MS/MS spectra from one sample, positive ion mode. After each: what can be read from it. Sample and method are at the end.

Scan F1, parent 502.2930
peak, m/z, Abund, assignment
1, 502.2922, 926, precursor
2, 485.2645, 70, C27H37N2O6+ (loss of NH3)
3, 307.2019, 84, C17H27N2O3+ (loss of C10H13NO3)
4, 306.2178, 72, C17H28N3O2+ (loss of C10H12O4)
5, 250.1440, 87, C14H20NO3+
6, 236.1284, 999, C13H18NO3+
7, 235.1444, 159, C13H19N2O2+
8, 179.0704, 98, C10H11O3+
9, 137.0599, 263, C8H9O2+
10, 86.0971, 64, C5H12N+
-> C27H40N3O6+; most likely C27H39N3O6 as [M+H]+. No structure assigned. Class: Phenols. (p = 0.96). RT = 243 s.
Candidates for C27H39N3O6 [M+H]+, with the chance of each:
- COc1cc(CCC(=O)NCCCCNCCCNC(=O)CCc2ccc(O)c(OC)c2)ccc1O (in silico) (16%)
- COc1ccc(CCC(=O)NCCCCNCCCNC(=O)CCc2ccc(OC)c(O)c2)cc1O (in silico) (3%)
- not listed (81%)

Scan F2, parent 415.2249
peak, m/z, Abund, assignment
1, 415.2256, 435, precursor
2, 397.2584, 148, 
3, 267.1707, 632, C14H23N2O3+ (loss of C9H8O2)
4, 250.1441, 831, C14H20NO3+ (loss of C9H11NO2)
5, 237.1602, 684, C13H21N2O2+ (loss of C10H10O3)
6, 220.1335, 999, C13H18NO2+ (loss of C10H13NO3)
7, 137.0601, 425, C8H9O2+
8, 107.0496, 275, C7H7O+
9, 86.0972, 232, C5H12N+
10, 84.0816, 140, C5H10N+
-> C23H31N2O5+; most likely C23H30N2O5 as [M+H]+. No structure assigned. Class: Phenols. (p = 0.97). RT = 277 s.
Candidates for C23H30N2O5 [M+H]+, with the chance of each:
- COc1cc(CCC(=O)NCCCCNC(=O)CCc2ccc(O)cc2)ccc1O (in silico) (20%)
- not listed (80%)

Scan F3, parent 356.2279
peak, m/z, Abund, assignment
1, 310.1758, 142, 
2, 242.1139, 64, 
3, 205.1074, 102, 
4, 147.0654, 323, C6H11O4+
5, 134.0273, 60, 
6, 119.0707, 96, C5H11O3+
7, 116.0711, 48, 
8, 103.0396, 999, C4H7O3+
9, 87.0448, 61, C4H7O2+
10, 86.0971, 65, 
-> C15H34NO8+; most likely C15H30O8 as [M+NH4]+. No structure assigned. (p = 0.92). RT = 251 s

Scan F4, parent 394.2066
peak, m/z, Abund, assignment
1, 394.2043, 398, 
2, 279.1457, 311, C13H19N4O3+ (loss of C5H9NO2)
3, 261.1352, 153, C13H17N4O2+ (loss of C5H11NO3)
4, 251.1518, 160, C12H19N4O2+ (loss of C6H9NO3)
5, 185.1651, 168, C10H21N2O+
6, 166.0614, 999, C7H8N3O2+
7, 120.0812, 127, C8H10N+
8, 116.0712, 127, C5H10NO2+
9, 110.0718, 358, C5H8N3+
10, 86.0971, 252, C5H12N+
-> C18H28N5O5+; most likely C18H27N5O5 as [M+H]+. No structure assigned. Class: Carboxylic acids and derivatives. (p = 0.97). RT = 205 s.
Candidates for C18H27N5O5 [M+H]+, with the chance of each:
- CC(C)CC(NC(=O)C(Cc1cnc[nH]1)NC=O)C(=O)N1CCCC1C(=O)O (in silico) (7%)
- CCC(C)C(NC=O)C(=O)NC(Cc1cnc[nH]1)C(=O)N1CCCC1C(=O)O (in silico) (3%)
- not listed (90%)

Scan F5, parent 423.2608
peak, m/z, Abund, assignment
1, 423.2545, 150, 
2, 310.1761, 425, C15H24N3O4+ (loss of C6H11NO)
3, 213.1237, 999, C10H17N2O3+
4, 211.1444, 564, C11H19N2O2+
5, 195.1130, 90, C10H15N2O2+
6, 183.1495, 405, C10H19N2O+
7, 126.0553, 136, C6H8NO2+
8, 116.0711, 221, C5H10NO2+
9, 98.0606, 103, C5H8NO+
10, 86.0971, 212, C5H12N+
-> C21H35N4O5+; most likely C21H34N4O5 as [M+H]+. No structure assigned. Class: Polypeptides. (p = 0.99). RT = 226 s.
Candidates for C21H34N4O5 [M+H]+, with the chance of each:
- CC(C)CC(N)C(=O)N1CCCC1C(=O)N1CCCC1C(=O)N1CCCC1C(=O)O (in silico) (12%)
- CCC(C)C(N)C(=O)N1CCCC1C(=O)N1CCCC1C(=O)N1CCCC1C(=O)O (in silico) (9%)
- not listed (79%)

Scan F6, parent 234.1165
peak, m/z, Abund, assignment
1, 234.1163, 24, precursor
2, 188.1105, 39, 
3, 186.1128, 185, C9H16NO3+ (loss of CH4S)
4, 150.0586, 999, C5H12NO2S+ (loss of C5H8O)
5, 140.1071, 44, C8H14NO+ (loss of C2H6O2S)
6, 134.1047, 29, 
7, 133.0321, 353, C5H9O2S+ (loss of C5H11NO)
8, 104.0534, 616, C4H10NS+ (loss of C6H10O3)
9, 102.0556, 42, C4H8NO2+ (loss of C6H12OS)
10, 85.0655, 113, C5H9O+ (loss of C5H11NO2S)
-> C10H20NO3S+; most likely C10H19NO3S as [M+H]+. No structure assigned. (p = 1.00). RT = 271 s

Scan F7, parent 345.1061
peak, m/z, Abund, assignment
1, 345.1061, 999, precursor
2, 327.0993, 118, 
3, 228.0868, 104, C10H14NO5+ (loss of C5H4NNaO)
4, 177.0550, 85, C10H9O3+ (loss of C5H9N2NaO3)
5, 169.0587, 409, C5H10N2NaO3+ (loss of C10H8O3)
6, 152.0320, 152, C5H7NNaO3+ (loss of C10H11NO3)
7, 151.0481, 211, C5H8N2NaO2+ (loss of C10H10O4)
8, 116.0710, 141, C5H10NO2+
9, 86.0971, 112, C5H12N+
10, 84.0815, 180, C5H10N+
-> C15H18N2NaO6+; most likely C15H18N2O6 as [M+Na]+. No structure assigned. Class: Carboxylic acids and derivatives. (p = 0.98). RT = 191 s.
Candidates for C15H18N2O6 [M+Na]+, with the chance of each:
- COc1cc(C=CC(=O)NC(CCC(N)=O)C(=O)O)ccc1O (in silico) (15%)
- not listed (85%)

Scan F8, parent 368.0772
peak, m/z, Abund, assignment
1, 324.0870, 575, C18H14NO5+ (loss of CO2)
2, 296.0919, 131, C17H14NO4+ (loss of C2O3)
3, 278.0815, 912, C17H12NO3+ (loss of C2H2O4)
4, 262.0500, 97, 
5, 254.0813, 112, C15H12NO3+ (loss of C4H2O4)
6, 252.1021, 999, C16H14NO2+ (loss of C3O5)
7, 250.0865, 668, C16H12NO2+ (loss of C3H2O5)
8, 222.0916, 189, C15H12NO+ (loss of C4H2O6)
9, 158.0603, 199, C10H8NO+
10, 130.0654, 107, C9H8N+
-> The ion is C19H14NO7+. (p = 0.99). RT = 270 s

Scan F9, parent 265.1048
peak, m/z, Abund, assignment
1, 265.1049, 896, precursor
2, 175.1333, 22, 
3, 131.0706, 999, C6H11O3+ (loss of C6H7NaO2)
4, 117.0915, 87, C6H13O2+ (loss of C6H5NaO3)
5, 103.0759, 212, C5H11O2+ (loss of C7H7NaO3)
6, 85.0655, 24, 
-> The ion is C12H18NaO5+. This ion alone may not settle the call. (p = 0.92). RT = 242 s

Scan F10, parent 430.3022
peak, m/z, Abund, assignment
1, 368.1197, 146, 
2, 221.1385, 87, C10H21O5+
3, 177.1125, 102, C8H17O4+
4, 133.0863, 999, C6H13O3+
5, 116.0711, 94, 
6, 102.0920, 103, 
7, 89.0604, 819, C4H9O2+
8, 87.0448, 80, C4H7O2+
9, 86.0971, 141, 
10, 84.0815, 150, 
-> C19H44NO9+; most likely C19H40O9 as [M+NH4]+. No structure assigned. Class: Organooxygen compounds. (p = 0.93). RT = 267 s.
Candidates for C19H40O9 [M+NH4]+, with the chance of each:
- CC(CO)OCC(C)OCC(C)OCCOCCOCCOCCOCCO (in silico) (15%)
- CCCOCCOCCOCCOCCOCCOCCOCCOCCO (7%)
- CC(C)OCCOCCOCCOCCOCCOCCOCCOCCO (4%)
- CC(O)COC(C)COC(C)COCCOCCOCCOCCOCCO (in silico) (3%)
- not listed (71%)

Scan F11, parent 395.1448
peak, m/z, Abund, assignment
1, 349.1399, 189, C17H21N2O6+ (loss of CH2O2)
2, 331.1292, 999, C17H19N2O5+ (loss of CH2O2 + H2O)
3, 263.0666, 264, C12H11N2O5+ (loss of C6H12O3)
4, 247.0715, 75, C12H11N2O4+ (loss of C6H12O4)
5, 236.0558, 83, C11H10NO5+ (loss of C7H13NO3)
6, 220.0608, 76, C11H10NO4+ (loss of C7H13NO4)
7, 190.0501, 125, C10H8NO3+
8, 162.0552, 494, C9H8NO2+
9, 95.0498, 83, C6H7O+
10, 86.0971, 351, C5H12N+
-> Best formula C18H22N2O8 as [M+H]+; not identified further. RT = 267 s

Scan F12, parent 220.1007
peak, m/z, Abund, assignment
1, 220.0987, 37, precursor
2, 202.0896, 24, C9H16NO2S+ (loss of H2O)
3, 174.0949, 149, C8H16NOS+ (loss of CH2O2)
4, 172.0970, 538, C8H14NO3+ (loss of CH4S)
5, 150.0585, 815, C5H12NO2S+ (*NC(CCSC)C(=O)O)
6, 133.0320, 316, C5H9O2S+ (*C(CCSC)C(=O)O)
7, 126.0917, 205, C7H12NO+ (loss of C2H6O2S)
8, 104.0534, 999, C4H10NS+ (loss of C5H8O3)
9, 102.0555, 35, C4H8NO2+ (loss of C5H10OS)
10, 90.0556, 34, 
-> C9H17NO3S, seen as [M+H]+. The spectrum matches Met-C4:0, CCCC(=O)NC(CCSC)C(=O)O (MSI level 2). Regioisomers cannot be ruled out by MS2. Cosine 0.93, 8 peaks. RT = 220 s

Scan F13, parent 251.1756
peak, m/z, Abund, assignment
1, 251.1758, 645, precursor
2, 205.1337, 129, C12H17N2O+ (loss of C2H6O)
3, 180.1022, 66, C10H14NO2+ (loss of C4H9N)
4, 149.0708, 26, 
5, 138.0916, 433, C8H12NO+ (loss of C6H11NO)
6, 130.0655, 25, 
7, 121.0652, 657, C8H9O+ (loss of C6H14N2O)
8, 120.0813, 77, C8H10N+ (loss of C6H13NO2)
9, 86.0971, 999, C5H12N+ (loss of C9H11NO2)
10, 84.0815, 34, 
-> C14H23N2O2+; most likely C14H22N2O2 as [M+H]+. No structure assigned. Class: Carboxylic acids and derivatives. (p = 0.97). RT = 202 s

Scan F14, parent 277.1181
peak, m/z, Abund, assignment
1, 277.1180, 123, precursor
2, 260.0919, 282, C14H14NO4+ (loss of NH3)
3, 216.1022, 999, C13H14NO2+ (loss of CH3NO2)
4, 214.0864, 137, C13H12NO2+ (loss of CH5NO2)
5, 198.0917, 70, C13H12NO+ (loss of CH5NO3)
6, 196.0759, 111, C13H10NO+ (loss of CH7NO3)
7, 174.0915, 141, C11H12NO+ (loss of C3H5NO3)
8, 172.1123, 73, C12H14N+ (loss of C2H3NO4)
9, 170.0966, 227, C12H12N+ (loss of C2H5NO4)
10, 156.0810, 118, C11H10N+ (loss of C3H7NO4)
-> The ion is C14H17N2O4+. (p = 1.00). RT = 194 s.
Candidates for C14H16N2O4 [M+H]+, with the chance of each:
- O=C(O)CC(NCCc1c[nH]c2ccccc12)C(=O)O (10%)
- not listed (90%)

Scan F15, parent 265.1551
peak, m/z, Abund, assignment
1, 265.1549, 260, precursor
2, 219.1501, 62, C13H19N2O+ (loss of CH2O2)
3, 204.1749, 83, 
4, 192.0397, 39, 
5, 166.0865, 999, C9H12NO2+ (loss of C5H9NO)
6, 139.0503, 32, 
7, 136.1124, 34, 
8, 131.0705, 54, 
9, 120.0812, 650, C8H10N+ (loss of C6H11NO3)
10, 84.0815, 73, C5H10N+ (loss of C9H11NO3)
-> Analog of Glycyl-L-phenylalanine (NCC(=O)NC(Cc1ccccc1)C(=O)O); mass difference +42.0470, +C3H6. Ion C14H21N2O3+, neutral C14H20N2O3. The formula is firmer than the structure. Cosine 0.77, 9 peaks. RT = 235 s

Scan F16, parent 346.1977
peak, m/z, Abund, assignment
1, 328.2475, 208, 
2, 311.1604, 644, C15H23N2O5+ (loss of H2O + NH3)
3, 310.2376, 362, 
4, 267.1706, 288, C14H23N2O3+ (loss of CH5NO3)
5, 215.1392, 277, C10H19N2O3+ (loss of C5H9NO3)
6, 187.1443, 999, C9H19N2O2+ (loss of C6H9NO4)
7, 170.1177, 857, C9H16NO2+ (loss of C6H12N2O4)
8, 114.0554, 387, C5H8NO2+
9, 113.0714, 424, C5H9N2O+
10, 86.0971, 327, C5H12N+
-> C15H28N3O6+; most likely C15H27N3O6 as [M+H]+. No structure assigned. Class: Carboxylic acids and derivatives. (p = 0.95). RT = 222 s.
Candidates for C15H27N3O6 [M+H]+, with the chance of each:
- NC(=O)NCCCC(NC(=O)CCCCCCCC(=O)O)C(=O)O (in silico) (25%)
- not listed (75%)

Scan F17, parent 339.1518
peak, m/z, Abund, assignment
1, 339.1526, 999, precursor
2, 322.1265, 137, C14H21NNaO6+ (loss of NH3)
3, 294.1316, 46, C13H21NNaO5+ (loss of CH3NO)
4, 226.0688, 44, C8H13NNaO5+ (loss of C6H11NO)
5, 211.0944, 39, C9H16NaO4+ (loss of C5H8N2O2)
6, 192.0999, 80, C9H15NNaO2+ (loss of C5H9NO4)
7, 169.0587, 90, C5H10N2NaO3+ (loss of C9H14O3)
8, 152.0321, 111, C5H7NNaO3+ (loss of C9H17NO3)
9, 151.0481, 79, C5H8N2NaO2+ (loss of C9H16O4)
10, 84.0815, 40, C5H10N+
-> C14H24N2NaO6+; most likely C14H24N2O6 as [M+Na]+. No structure assigned. Class: Carboxylic acids and derivatives. (p = 0.96). RT = 209 s.
Candidates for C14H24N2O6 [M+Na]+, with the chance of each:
- NC(=O)CCC(NC(=O)CCCCCCCC(=O)O)C(=O)O (in silico) (15%)
- not listed (85%)

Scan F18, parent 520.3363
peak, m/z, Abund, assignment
1, 503.3059, 104, C22H47O12+ (loss of NH3)
2, 177.1125, 203, C8H17O4+
3, 136.0760, 64, 
4, 133.0862, 652, C6H13O3+
5, 116.0710, 106, 
6, 110.0719, 57, 
7, 89.0604, 999, C4H9O2+
8, 87.0447, 101, C4H7O2+
9, 86.0971, 81, 
10, 84.0814, 91, 
-> The ion is C22H50NO12+. (p = 0.98). RT = 237 s

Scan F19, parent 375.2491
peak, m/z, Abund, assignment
1, 375.2473, 279, precursor
2, 357.2389, 125, C18H33N2O5+ (loss of H2O)
3, 244.0822, 114, 
4, 229.1433, 130, 
5, 216.0871, 108, 
6, 170.0813, 88, C8H12NO3+
7, 147.1129, 999, C6H15N2O2+
8, 130.0865, 840, C6H12NO2+
9, 129.1025, 480, C6H13N2O+
10, 84.0814, 939, C5H10N+
-> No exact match. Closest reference: 3-hydroxydecanoyl lysine, CCCCCCCC(O)CC(=O)NC(CCCCN)C(=O)O ([M+H]+ 317.2435), shifted by +58.0055 (+C2H2O2). That gives C18H34N2O6 ([M+H]+). The scaffold is a hypothesis. RT = 222 s

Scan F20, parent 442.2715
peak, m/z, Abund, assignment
1, 442.2713, 776, precursor
2, 425.2440, 90, C25H33N2O4+ (loss of NH3)
3, 326.1717, 64, 
4, 277.1916, 85, C16H25N2O2+ (loss of C9H11NO2)
5, 276.2073, 80, C16H26N3O+ (loss of C9H10O3)
6, 220.1335, 95, C13H18NO2+
7, 206.1179, 999, C12H16NO2+
8, 205.1338, 175, C12H17N2O+
9, 149.0600, 64, C9H9O2+
10, 107.0496, 151, C7H7O+
-> C25H36N3O4+; most likely C25H35N3O4 as [M+H]+. No structure assigned. Class: Phenols. (p = 0.95). RT = 232 s.
Candidates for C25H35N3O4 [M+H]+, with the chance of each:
- NCCCCN(CCCNC(=O)CCc1ccc(O)cc1)C(=O)CCc1ccc(O)cc1 (in silico) (16%)
- O=C(CCc1ccc(O)cc1)NCCCCNCCCNC(=O)CCc1ccc(O)cc1 (in silico) (6%)
- not listed (78%)

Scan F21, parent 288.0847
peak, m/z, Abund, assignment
1, 288.0843, 999, precursor
2, 242.1019, 52, 
3, 188.0684, 211, C9H11NNaO2+ (loss of C4H4O3)
4, 156.1385, 126, 
5, 142.0629, 66, C8H9NNa+ (loss of C5H6O5)
6, 141.0160, 207, C4H6NaO4+ (loss of C9H9NO)
7, 123.1172, 60, 
8, 100.0762, 128, C5H10NO+ (loss of C8H5NaO4)
9, 86.0970, 40, C5H12N+
10, 84.0814, 74, C5H10N+
-> C13H15NNaO5+; most likely C13H15NO5 as [M+Na]+. No structure assigned. Class: Carboxylic acids and derivatives. (p = 0.98). RT = 233 s.
Candidates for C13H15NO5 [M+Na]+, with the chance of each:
- N-succinyl-phenylalanine, O=C(O)CCC(=O)NC(Cc1ccccc1)C(=O)O (49%)
- not listed (51%)

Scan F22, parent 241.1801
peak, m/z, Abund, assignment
1, 223.1693, 648, C14H23O2+ (loss of H2O)
2, 187.1484, 747, C14H19+ (loss of 3 H2O)
3, 177.1640, 585, C13H21+ (loss of CH2O2 + H2O)
4, 159.1171, 999, C12H15+ (loss of C2H10O3)
5, 121.1016, 888, C9H13+ (loss of C5H12O3)
6, 119.0859, 919, C9H11+ (loss of C5H14O3)
7, 109.1017, 459, C8H13+ (loss of C6H12O3)
8, 95.0861, 942, C7H11+ (loss of C7H14O3)
9, 93.0705, 459, C7H9+ (loss of C7H16O3)
10, 81.0706, 571, C6H9+ (loss of C8H16O3)
-> C14H25O3+; most likely C14H24O3 as [M+H]+. No structure assigned. (p = 0.72). RT = 278 s

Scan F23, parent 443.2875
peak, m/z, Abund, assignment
1, 328.2234, 131, C16H30N3O4+ (loss of C5H9NO2)
2, 283.2019, 33, 
3, 229.1550, 257, C11H21N2O3+
4, 215.1394, 834, C10H19N2O3+
5, 187.1444, 999, C9H19N2O2+
6, 142.1229, 33, 
7, 116.0711, 359, C5H10NO2+
8, 101.0715, 68, C4H9N2O+
9, 86.0971, 504, C5H12N+
10, 84.0815, 53, C5H10N+
-> C21H39N4O6+; most likely C21H38N4O6 as [M+H]+. No structure assigned. (p = 0.98). RT = 237 s.
Candidates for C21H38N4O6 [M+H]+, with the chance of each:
- CCC(C)C(NC(=O)C(N)C(C)O)C(=O)NC(C(=O)N1CCCC1C(=O)O)C(C)CC (in silico) (7%)
- CCC(C)C(NC(=O)C(N)C(C)O)C(=O)NC(CC(C)C)C(=O)N1CCCC1C(=O)O (in silico) (4%)
- not listed (89%)

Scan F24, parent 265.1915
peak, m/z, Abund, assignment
1, 265.1912, 999, precursor
2, 247.1809, 130, C15H23N2O+ (loss of H2O)
3, 145.0762, 39, C9H9N2+ (loss of C6H16O2)
4, 136.0996, 5, 
5, 135.0932, 7, 
6, 131.0706, 9, 
7, 121.0651, 39, C8H9O+ (loss of C7H16N2O)
8, 120.0811, 5, C8H10N+ (loss of C7H15NO2)
-> The ion is C15H25N2O2+. (p = 0.99). RT = 253 s

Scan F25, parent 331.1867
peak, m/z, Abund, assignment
1, 295.1656, 566, C15H23N2O4+ (loss of 2 H2O)
2, 203.1279, 250, C10H19O4+ (loss of C5H8N2O2)
3, 202.1440, 198, C10H20NO3+ (loss of C5H7NO3)
4, 184.1334, 907, C10H18NO2+ (loss of C5H9NO4)
5, 147.0766, 541, C5H11N2O3+ (loss of C10H16O3)
6, 139.1119, 223, C9H15O+ (loss of C6H12N2O5)
7, 130.0501, 999, C5H8NO3+
8, 129.0661, 751, C5H9N2O2+
9, 84.0451, 698, C4H6NO+
10, 83.0611, 308, C4H7N2+
-> C15H27N2O6+; most likely C15H26N2O6 as [M+H]+. No structure assigned. Class: Carboxylic acids and derivatives. (p = 0.95). RT = 249 s.
Candidates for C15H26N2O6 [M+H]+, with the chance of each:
- NC(=O)CCC(NC(=O)CCCCCCCCC(=O)O)C(=O)O (in silico) (12%)
- not listed (88%)

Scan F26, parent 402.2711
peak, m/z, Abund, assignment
1, 385.2438, 166, C17H37O9+ (loss of NH3)
2, 384.1929, 218, 
3, 177.1125, 198, C8H17O4+
4, 175.1232, 75, 
5, 133.0862, 782, C6H13O3+
6, 116.0711, 102, 
7, 89.0604, 999, C4H9O2+
8, 87.0447, 127, C4H7O2+
9, 86.0971, 108, 
10, 84.0815, 106, 
-> C17H40NO9+; most likely C17H36O9 as [M+NH4]+. No structure assigned. Class: Organooxygen compounds. (p = 0.93). RT = 221 s.
Candidates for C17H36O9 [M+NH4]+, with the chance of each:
- COCCOCCOCCOCCOCCOCCOCCOCCO (23%)
- OCCOCCOCCOCCCOCCOCCOCCOCCO (in silico) (6%)
- OCCOCCOCCCOCCOCCOCCOCCOCCO (in silico) (3%)
- not listed (68%)

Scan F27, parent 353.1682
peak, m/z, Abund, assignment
1, 353.1682, 999, precursor
2, 336.1421, 141, C15H23NNaO6+ (loss of NH3)
3, 308.1473, 43, C14H23NNaO5+ (loss of CH3NO)
4, 225.1100, 33, C10H18NaO4+ (loss of C5H8N2O2)
5, 207.0993, 13, C10H16NaO3+ (loss of C5H10N2O3)
6, 206.1154, 92, C10H17NNaO2+ (loss of C5H9NO4)
7, 169.0586, 96, C5H10N2NaO3+ (loss of C10H16O3)
8, 152.0320, 125, C5H7NNaO3+
9, 151.0480, 94, C5H8N2NaO2+
10, 123.0532, 31, C4H8N2NaO+
-> C15H26N2NaO6+; most likely C15H26N2O6 as [M+Na]+. No structure assigned. Class: Carboxylic acids and derivatives. (p = 0.98). RT = 248 s.
Candidates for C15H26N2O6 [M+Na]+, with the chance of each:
- NC(=O)CCC(NC(=O)CCCCCCCCC(=O)O)C(=O)O (in silico) (21%)
- not listed (79%)

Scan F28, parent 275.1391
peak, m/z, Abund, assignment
1, 275.1385, 999, precursor
2, 257.1279, 89, C15H17N2O2+ (loss of H2O)
3, 227.1392, 100, 
4, 212.1646, 208, 
5, 132.1021, 92, C6H14NO2+ (loss of C9H5NO)
6, 132.0810, 123, C9H10N+ (loss of C6H9NO3)
7, 130.0866, 164, C6H12NO2+ (loss of C9H7NO)
8, 116.0711, 304, C5H10NO2+ (loss of C10H9NO)
9, 86.0971, 240, C5H12N+ (loss of C10H7NO3)
10, 84.0815, 566, C5H10N+ (loss of C10H9NO3)
-> Level 4: C15H18N2O3 | [M+H]+. RT = 196 s

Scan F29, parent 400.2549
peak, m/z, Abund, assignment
1, 383.2282, 22, 
2, 254.1502, 47, 
3, 249.1333, 31, 
4, 209.1017, 20, 
5, 191.0916, 111, C8H15O5+
6, 163.0967, 80, C7H15O4+
7, 147.0654, 45, C6H11O4+
8, 103.0395, 999, C4H7O3+
9, 89.0604, 24, 
10, 87.0447, 72, C4H7O2+
-> C17H38NO9+; most likely C17H34O9 as [M+NH4]+. No structure assigned. (p = 0.97). RT = 262 s

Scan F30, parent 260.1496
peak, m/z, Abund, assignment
1, 242.1388, 460, C12H20NO4+ (loss of H2O)
2, 214.1439, 999, C11H20NO3+ (loss of CH2O2)
3, 196.1334, 618, C11H18NO2+ (loss of CH2O2 + H2O)
4, 189.1123, 293, C9H17O4+ (loss of C3H5NO)
5, 171.1017, 69, C9H15O3+ (loss of C3H7NO2)
6, 125.0964, 397, C8H13O+ (loss of C4H9NO4)
7, 107.0860, 83, C8H11+ (loss of C4H11NO5)
8, 97.1017, 350, C7H13+ (loss of C5H9NO5)
9, 90.0556, 629, C3H8NO2+ (loss of C9H14O3)
10, 83.0862, 101, C6H11+ (loss of C6H11NO5)
-> C12H22NO5+; most likely C12H21NO5 as [M+H]+. No structure assigned. (p = 0.98). RT = 247 s.
Candidates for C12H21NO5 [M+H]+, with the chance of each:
- CC(NC(=O)CCCCCCCC(=O)O)C(=O)O (in silico) (20%)
- not listed (80%)

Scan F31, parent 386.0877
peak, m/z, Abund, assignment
1, 324.0870, 999, C18H14NO5+ (loss of CH2O3)
2, 296.0920, 109, C17H14NO4+ (loss of C2H2O4)
3, 278.0815, 766, C17H12NO3+ (loss of C2H4O5)
4, 274.0348, 103, C13H8NO6+ (loss of C6H8O2)
5, 252.1022, 849, C16H14NO2+ (loss of C3H2O6)
6, 250.0866, 457, C16H12NO2+ (loss of C3H4O6)
7, 222.0917, 92, C15H12NO+ (loss of C4H4O7)
8, 181.1057, 93, 
9, 162.0552, 110, C9H8NO2+
10, 158.0603, 116, C10H8NO+
-> C19H16NO8+; most likely C19H15NO8 as [M+H]+. No structure assigned. (p = 0.94). RT = 270 s

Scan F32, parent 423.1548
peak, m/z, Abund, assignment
1, 423.1545, 390, precursor
2, 406.1291, 782, C23H20NO6+ (loss of NH3)
3, 364.0820, 999, C20H14NO6+ (loss of C3H9N)
4, 352.0813, 72, C19H14NO6+ (loss of C4H9N)
5, 335.0555, 95, C19H11O6+ (loss of C4H12N2)
6, 308.2230, 46, 
7, 294.2068, 66, 
8, 116.0710, 81, C5H10NO2+
9, 86.0970, 62, C5H12N+
10, 84.0815, 145, C5H10N+
-> Formula only (level 4): ion C23H23N2O6+; adduct uncertain. RT = 265 s

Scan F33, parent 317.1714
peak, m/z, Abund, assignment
1, 299.1278, 275, 
2, 281.1497, 619, C14H21N2O4+ (loss of 2 H2O)
3, 175.0755, 417, C11H11O2+ (loss of C3H14N2O4)
4, 170.1177, 788, C9H16NO2+ (loss of C5H9NO4)
5, 147.0766, 527, C5H11N2O3+ (loss of C9H14O3)
6, 130.0501, 999, C5H8NO3+ (loss of C9H17NO3)
7, 129.0661, 743, C5H9N2O2+ (loss of C9H16O4)
8, 123.0444, 504, C7H7O2+ (loss of C7H18N2O4)
9, 84.0451, 736, C4H6NO+
10, 83.0611, 273, C4H7N2+
-> C14H25N2O6+; most likely C14H24N2O6 as [M+H]+. No structure assigned. Class: Carboxylic acids and derivatives. (p = 0.96). RT = 212 s.
Candidates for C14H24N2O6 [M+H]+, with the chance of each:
- NC(=O)CCC(NC(=O)CCCCCCCC(=O)O)C(=O)O (in silico) (20%)
- not listed (80%)

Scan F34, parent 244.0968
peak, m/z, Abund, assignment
1, 244.0970, 999, precursor
2, 226.1801, 35, 
3, 198.1124, 71, 
4, 184.1335, 202, 
5, 149.0600, 68, C9H9O2+ (loss of C5H5NO)
6, 131.0495, 462, C9H7O+ (loss of C5H7NO2)
7, 107.0497, 204, C7H7O+ (loss of C7H7NO2)
8, 103.0548, 383, C8H7+ (loss of C6H7NO3)
9, 96.0450, 543, C5H6NO+ (loss of C9H8O2)
10, 79.0549, 41, C6H7+ (loss of C8H7NO3)
-> The ion is C14H14NO3+. (p = 0.94). RT = 191 s.
Candidates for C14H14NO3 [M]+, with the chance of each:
- 2-(3-hydroxypyridin-1-ium-1-yl)-3-phenylpropanoate, O=C(O)C(Cc1ccccc1)[n+]1cccc(O)c1 (30%)
- not listed (70%)

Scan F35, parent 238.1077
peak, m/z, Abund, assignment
1, 238.1071, 209, precursor
2, 210.1127, 177, C11H16NO3+ (loss of CO)
3, 192.1021, 296, C11H14NO2+ (loss of CH2O2)
4, 164.1073, 999, C10H14NO+ (loss of C2H2O3)
5, 148.1122, 195, C10H14N+ (loss of C2H2O4)
6, 146.0966, 254, C10H12N+ (loss of C2H4O4)
7, 122.0604, 330, C7H8NO+ (loss of C5H8O3)
8, 120.0811, 217, C8H10N+ (loss of C4H6O4)
9, 94.0657, 108, C6H8N+ (loss of C6H8O4)
10, 82.0658, 177, C5H8N+ (loss of C7H8O4)
-> C12H16NO4+; most likely C12H15NO4 as [M+H]+. No structure assigned. (p = 0.76). RT = 201 s

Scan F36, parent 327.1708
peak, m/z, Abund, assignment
1, 327.1715, 999, precursor
2, 309.1291, 27, 
3, 281.1504, 24, 
4, 196.0606, 31, 
5, 179.1183, 34, C10H15N2O+ (loss of C9H8O2)
6, 178.1102, 36, C10H14N2O+•
7, 163.0994, 107, C10H13NO+•
8, 162.0916, 219, C10H12NO+ (loss of C9H11NO2)
9, 150.0916, 104, C9H12NO+ (loss of C10H11NO2)
10, 84.0815, 66, C5H10N+
-> Best formula C19H22N2O3 as [M+H]+; not identified further. RT = 221 s

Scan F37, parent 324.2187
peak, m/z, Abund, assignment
1, 324.2175, 974, precursor
2, 306.2066, 999, C18H28NO3+ (loss of H2O)
3, 288.1958, 192, C18H26NO2+ (loss of 2 H2O)
4, 175.1121, 102, C12H15O+ (loss of C6H15NO3)
5, 151.1119, 101, C10H15O+ (loss of C8H15NO3)
6, 147.1171, 135, C11H15+ (loss of C7H15NO4)
7, 133.1015, 315, C10H13+ (loss of C8H17NO4)
8, 132.1022, 219, C6H14NO2+ (loss of C12H16O2)
9, 105.0704, 118, C8H9+
10, 86.0971, 309, C5H12N+
-> The ion is C18H30NO4+. (p = 1.00). RT = 277 s

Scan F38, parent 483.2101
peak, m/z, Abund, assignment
1, 465.2026, 797, C26H29N2O6+ (loss of H2O)
2, 447.1918, 263, C26H27N2O5+ (loss of 2 H2O)
3, 421.2127, 999, C25H29N2O4+ (loss of CH2O3)
4, 419.1969, 184, C25H27N2O4+ (loss of CH2O2 + H2O)
5, 404.1737, 387, C24H24N2O4+•
6, 361.1916, 204, C23H25N2O2+ (loss of C3H6O5)
7, 315.1705, 116, C18H23N2O3+ (loss of C8H8O4)
8, 314.1628, 135, C18H22N2O3+•
9, 241.1339, 227, C15H17N2O+
10, 180.1022, 883, C10H14NO2+
-> C26H31N2O7+; most likely C26H30N2O7 as [M+H]+. No structure assigned. (p = 0.91). RT = 210 s

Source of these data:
Source: Mus musculus
MS platform: Q Exactive
Preparation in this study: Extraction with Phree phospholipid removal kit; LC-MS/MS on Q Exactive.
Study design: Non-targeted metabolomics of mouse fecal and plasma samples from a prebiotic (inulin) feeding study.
Material: feces
Treatment: inulin prebiotic
Extract: Phree phospholipid removal kit
Study: Plasma and Fecal Samples
